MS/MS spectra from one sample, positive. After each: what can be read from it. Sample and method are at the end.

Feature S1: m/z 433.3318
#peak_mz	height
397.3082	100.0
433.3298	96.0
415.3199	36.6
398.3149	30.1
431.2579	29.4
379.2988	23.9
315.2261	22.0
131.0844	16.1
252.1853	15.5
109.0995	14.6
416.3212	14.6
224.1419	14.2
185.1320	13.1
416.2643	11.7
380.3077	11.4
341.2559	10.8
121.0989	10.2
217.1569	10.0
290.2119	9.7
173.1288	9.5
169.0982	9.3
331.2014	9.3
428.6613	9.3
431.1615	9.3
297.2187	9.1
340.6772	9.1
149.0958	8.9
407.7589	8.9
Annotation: Composition C27H45O4+; not identified further. Confidence 0.96. RT = 4.6 min.
Assigned peaks: 433.3298: precursor; 415.3199: C27H43O3+; 397.3082: C27H41O2+; 379.2988: C27H39O+; 217.1569: C15H21O+; 185.1320: C14H17+; 149.0958: C10H13O+; 131.0844: C10H11+; 109.0995: C8H13+

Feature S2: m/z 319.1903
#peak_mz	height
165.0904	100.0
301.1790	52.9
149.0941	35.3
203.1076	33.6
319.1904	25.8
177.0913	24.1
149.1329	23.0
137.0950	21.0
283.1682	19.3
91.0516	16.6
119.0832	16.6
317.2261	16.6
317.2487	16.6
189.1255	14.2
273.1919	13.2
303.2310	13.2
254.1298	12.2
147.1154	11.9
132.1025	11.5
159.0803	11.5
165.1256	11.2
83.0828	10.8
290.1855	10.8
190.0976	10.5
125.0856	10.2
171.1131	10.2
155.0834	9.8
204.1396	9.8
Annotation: Composition C19H27O4+; not identified further. Confidence 0.95. RT = 4.7 min.
Assigned peaks: 319.1904: precursor; 301.1790: C19H25O3+; 283.1682: C19H23O2+; 189.1255: C13H17O+; 177.0913: C11H13O2+; 165.1256: C11H17O+; 165.0904: C10H13O2+; 159.0803: C11H11O+; 155.0834: C12H11+; 149.1329: C11H17+; 149.0941: C10H13O+; 147.1154: C11H15+; 137.0950: C9H13O+

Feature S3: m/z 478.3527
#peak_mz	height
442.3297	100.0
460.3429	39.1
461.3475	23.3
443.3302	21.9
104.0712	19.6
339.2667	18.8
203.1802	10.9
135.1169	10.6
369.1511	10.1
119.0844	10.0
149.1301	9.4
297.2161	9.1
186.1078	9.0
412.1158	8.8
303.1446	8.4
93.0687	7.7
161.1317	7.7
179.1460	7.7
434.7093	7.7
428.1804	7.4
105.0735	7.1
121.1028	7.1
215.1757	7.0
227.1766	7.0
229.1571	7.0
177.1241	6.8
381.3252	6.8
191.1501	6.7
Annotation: Composition C28H48NO5+; not identified further. Likely class: Steroids and steroid derivatives. Confidence 0.99. RT = 5.2 min.
Assigned peaks: 460.3429: C28H46NO4+; 442.3297: C28H44NO3+; 229.1571: C16H21O+; 227.1766: C17H23+; 161.1317: C12H17+; 135.1169: C10H15+; 119.0844: C9H11+; 104.0712: C4H10NO2+; 93.0687: C7H9+

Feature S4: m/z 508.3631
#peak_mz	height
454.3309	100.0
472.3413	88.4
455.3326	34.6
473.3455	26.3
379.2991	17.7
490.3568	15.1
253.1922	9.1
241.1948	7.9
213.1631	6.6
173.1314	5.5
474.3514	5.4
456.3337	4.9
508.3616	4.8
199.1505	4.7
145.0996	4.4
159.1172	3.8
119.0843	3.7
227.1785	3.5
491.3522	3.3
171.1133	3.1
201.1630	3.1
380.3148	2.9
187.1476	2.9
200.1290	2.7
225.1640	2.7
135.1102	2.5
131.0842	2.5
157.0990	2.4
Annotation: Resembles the [M+H]+ spectrum of trihydroxycholestanoic acid (CC(CCCC(C)C1CCC2C3C(O)CC4CC(O)CCC4(C)C3CC(O)C12C)C(=O)O, m/z 451.3418); the precursor differs by +C2H3NO. Formula C29H49NO6, [M+H]+. Treat the relationship as a lead only. RT = 5.1 min.
Assigned peaks: 508.3616: precursor; 472.3413: C29H46NO4+; 454.3309: C29H44NO3+; 379.2991: C27H39O+; 253.1922: C19H25+; 241.1948: C18H25+; 213.1631: C16H21+; 201.1630: C15H21+; 187.1476: C14H19+; 173.1314: C13H17+; 159.1172: C12H15+; 157.0990: C12H13+; 145.0996: C11H13+; 119.0843: C9H11+

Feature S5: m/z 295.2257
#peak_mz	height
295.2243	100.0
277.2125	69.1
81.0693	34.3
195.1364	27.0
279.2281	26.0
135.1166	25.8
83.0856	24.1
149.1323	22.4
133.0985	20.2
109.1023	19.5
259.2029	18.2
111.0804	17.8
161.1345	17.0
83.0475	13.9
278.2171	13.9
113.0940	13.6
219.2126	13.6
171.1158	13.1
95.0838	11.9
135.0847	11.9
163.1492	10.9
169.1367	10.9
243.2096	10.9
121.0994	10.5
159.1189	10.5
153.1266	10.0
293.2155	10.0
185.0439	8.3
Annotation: Composition C18H31O3+; not identified further. Confidence 1.00. RT = 5.4 min.
Assigned peaks: 295.2243: precursor; 277.2125: C18H29O2+; 259.2029: C18H27O+; 195.1364: C12H19O2+; 153.1266: C10H17O+; 149.1323: C11H17+; 135.1166: C10H15+; 121.0994: C9H13+; 111.0804: C7H11O+; 95.0838: C7H11+; 83.0856: C6H11+; 83.0475: C5H7O+; 81.0693: C6H9+

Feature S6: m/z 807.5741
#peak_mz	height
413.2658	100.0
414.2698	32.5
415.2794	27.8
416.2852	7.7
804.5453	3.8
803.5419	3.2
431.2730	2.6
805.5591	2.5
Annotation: Composition C48H80NaO8+; not identified further. Confidence 0.96. RT = 5.1 min.
Structure candidates for C24H40O4 [2M+Na]+, most likely first: ChenoDeoxyCholic acid, CC(CCC(=O)O)C1CCC2C3C(O)CC4CC(O)CCC4(C)C3CCC12C, p=0.12; Hyodeoxycholic acid, CC(CCC(=O)O)C1CCC2C3CC(O)C4CC(O)CCC4(C)C3CCC12C, p=0.09; CC(CCC(=O)O)C1CCC2C3CCC4CC(O)CCC4(C)C3C(O)CC12C, p=0.07; Isodeoxycholic acid, CC(CCC(=O)O)C1CCC2C3C(O)CC4CCCCC4(C)C3CC(O)C12C, p=0.03; none of these, p=0.69

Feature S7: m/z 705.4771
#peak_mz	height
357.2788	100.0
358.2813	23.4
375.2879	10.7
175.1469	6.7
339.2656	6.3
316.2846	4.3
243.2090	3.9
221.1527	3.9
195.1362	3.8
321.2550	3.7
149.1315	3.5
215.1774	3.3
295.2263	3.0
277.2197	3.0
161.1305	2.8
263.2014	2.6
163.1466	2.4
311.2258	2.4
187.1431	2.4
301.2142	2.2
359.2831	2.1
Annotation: Unknown. RT = 5.4 min

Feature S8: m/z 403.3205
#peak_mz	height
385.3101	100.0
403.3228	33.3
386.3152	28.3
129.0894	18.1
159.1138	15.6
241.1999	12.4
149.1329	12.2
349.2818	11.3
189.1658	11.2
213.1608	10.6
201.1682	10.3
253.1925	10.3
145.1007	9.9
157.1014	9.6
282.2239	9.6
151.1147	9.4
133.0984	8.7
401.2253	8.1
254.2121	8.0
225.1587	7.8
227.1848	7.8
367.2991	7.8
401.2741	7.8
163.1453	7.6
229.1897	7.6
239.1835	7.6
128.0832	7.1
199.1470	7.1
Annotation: Composition C26H43O3+; not identified further. Confidence 0.97. RT = 4.7 min.
Assigned peaks: 403.3228: precursor; 385.3101: C26H41O2+; 367.2991: C26H39O+; 213.1608: C16H21+; 199.1470: C15H19+; 157.1014: C12H13+; 149.1329: C11H17+; 145.1007: C11H13+; 129.0894: C7H13O2+

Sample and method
Source: Homo sapiens
Instrument: maXis
Study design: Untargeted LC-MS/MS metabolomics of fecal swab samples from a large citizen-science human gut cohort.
Material: feces
Extract: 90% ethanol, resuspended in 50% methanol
Clinical group: unhealthy (not otherwise specified)
Title: AmericanGut3K dataset
Repository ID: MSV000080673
